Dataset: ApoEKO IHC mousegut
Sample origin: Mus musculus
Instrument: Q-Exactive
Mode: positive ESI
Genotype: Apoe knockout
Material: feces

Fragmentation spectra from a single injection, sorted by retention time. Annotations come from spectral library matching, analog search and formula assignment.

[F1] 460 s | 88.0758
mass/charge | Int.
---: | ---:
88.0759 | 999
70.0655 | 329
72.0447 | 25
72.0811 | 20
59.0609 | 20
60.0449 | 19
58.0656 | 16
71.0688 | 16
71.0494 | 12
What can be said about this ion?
Composition C4H10NO+; not identified further.
Peak assignments: 58.0656 C3H8N+; 60.0449 C2H6NO+; 70.0655 C4H8N+; 72.0447 C3H6NO+; 88.0759 C4H10NO+ precursor

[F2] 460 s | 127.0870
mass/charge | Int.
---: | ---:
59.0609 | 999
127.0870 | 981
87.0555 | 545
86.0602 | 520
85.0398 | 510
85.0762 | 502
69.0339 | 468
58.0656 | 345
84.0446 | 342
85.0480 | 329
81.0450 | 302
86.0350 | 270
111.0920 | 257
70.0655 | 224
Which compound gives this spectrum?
Composition C6H11N2O+; not identified further.
Peak assignments: 58.0656 C3H8N+; 59.0609 C2H7N2+; 69.0339 C4H5O+; 70.0655 C4H8N+; 81.0450 C4H5N2+; 84.0446 C4H6NO+; 85.0398 C3H5N2O+; 85.0762 C4H9N2+; 86.0602 C4H8NO+; 87.0555 C3H7N2O+; 127.0870 C6H11N2O+ precursor

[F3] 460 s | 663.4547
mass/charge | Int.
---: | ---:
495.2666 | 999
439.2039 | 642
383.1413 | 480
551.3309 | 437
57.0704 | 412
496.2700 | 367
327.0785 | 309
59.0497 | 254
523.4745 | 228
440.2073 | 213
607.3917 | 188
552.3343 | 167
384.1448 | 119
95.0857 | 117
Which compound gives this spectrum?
Tentative: Tris(2,4-di-tert-butylphenyl)phosphate (C42H63O4P, [M+H]+), CC(C)(C)c1ccc(OP(=O)(Oc2ccc(C(C)(C)C)cc2C(C)(C)C)Oc2ccc(C(C)(C)C)cc2C(C)(C)C)c(C(C)(C)C)c1, or a close isomer. (Organic acids and derivatives > Organic phosphoric acids and derivatives).
Peak assignments: 327.0785 C18H16O4P+; 383.1413 C22H24O4P+; 439.2039 C26H32O4P+; 495.2666 C30H40O4P+; 551.3309 C34H48O4P+; 607.3917 C38H56O4P+

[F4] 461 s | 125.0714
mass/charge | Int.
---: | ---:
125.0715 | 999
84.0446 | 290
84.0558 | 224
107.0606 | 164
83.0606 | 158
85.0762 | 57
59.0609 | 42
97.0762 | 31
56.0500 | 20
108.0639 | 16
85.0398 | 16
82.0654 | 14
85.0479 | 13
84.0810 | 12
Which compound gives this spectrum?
Composition C6H9N2O+; not identified further.
Peak assignments: 56.0500 C3H6N+; 59.0609 C2H7N2+; 82.0654 C5H8N+; 83.0606 C4H7N2+; 84.0446 C4H6NO+; 85.0398 C3H5N2O+; 97.0762 C5H9N2+; 107.0606 C6H7N2+; 125.0715 C6H9N2O+ precursor

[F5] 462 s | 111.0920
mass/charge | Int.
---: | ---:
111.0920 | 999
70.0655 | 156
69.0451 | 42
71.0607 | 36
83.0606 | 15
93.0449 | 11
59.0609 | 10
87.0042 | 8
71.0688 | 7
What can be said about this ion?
Composition C6H11N2+; not identified further.
Peak assignments: 59.0609 C2H7N2+; 69.0451 C3H5N2+; 70.0655 C4H8N+; 71.0607 C3H7N2+; 83.0606 C4H7N2+; 111.0920 C6H11N2+ precursor

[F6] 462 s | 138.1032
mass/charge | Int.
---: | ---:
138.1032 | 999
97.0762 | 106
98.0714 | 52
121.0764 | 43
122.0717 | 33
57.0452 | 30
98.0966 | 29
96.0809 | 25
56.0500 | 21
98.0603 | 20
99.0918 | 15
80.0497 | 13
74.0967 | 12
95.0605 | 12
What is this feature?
Composition C7H12N3+; not identified further.
Peak assignments: 56.0500 C3H6N+; 57.0452 C2H5N2+; 80.0497 C5H6N+; 95.0605 C5H7N2+; 96.0809 C6H10N+; 97.0762 C5H9N2+; 98.0714 C4H8N3+; 98.0966 C6H12N+; 99.0918 C5H11N2+; 121.0764 C7H9N2+; 122.0717 C6H8N3+; 138.1032 C7H12N3+ precursor

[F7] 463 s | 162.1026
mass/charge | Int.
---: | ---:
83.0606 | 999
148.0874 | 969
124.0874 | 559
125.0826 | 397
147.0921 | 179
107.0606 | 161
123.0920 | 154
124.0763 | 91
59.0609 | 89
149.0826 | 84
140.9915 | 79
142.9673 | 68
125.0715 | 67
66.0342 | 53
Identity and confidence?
Composition C9H12N3+; not identified further.
Peak assignments: 59.0609 C2H7N2+; 66.0342 C4H4N+; 83.0606 C4H7N2+; 107.0606 C6H7N2+; 123.0920 C7H11N2+; 124.0874 C6H10N3+; 148.0874 C8H10N3+

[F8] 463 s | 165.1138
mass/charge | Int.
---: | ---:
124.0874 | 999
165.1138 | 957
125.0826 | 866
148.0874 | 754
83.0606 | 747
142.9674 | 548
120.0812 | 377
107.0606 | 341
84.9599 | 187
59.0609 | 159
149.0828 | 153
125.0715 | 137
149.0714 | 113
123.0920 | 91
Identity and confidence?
Composition C8H13N4+; not identified further.
Peak assignments: 59.0609 C2H7N2+; 83.0606 C4H7N2+; 107.0606 C6H7N2+; 123.0920 C7H11N2+; 124.0874 C6H10N3+; 125.0826 C5H9N4+; 148.0874 C8H10N3+; 149.0828 C7H9N4+; 165.1138 C8H13N4+ precursor
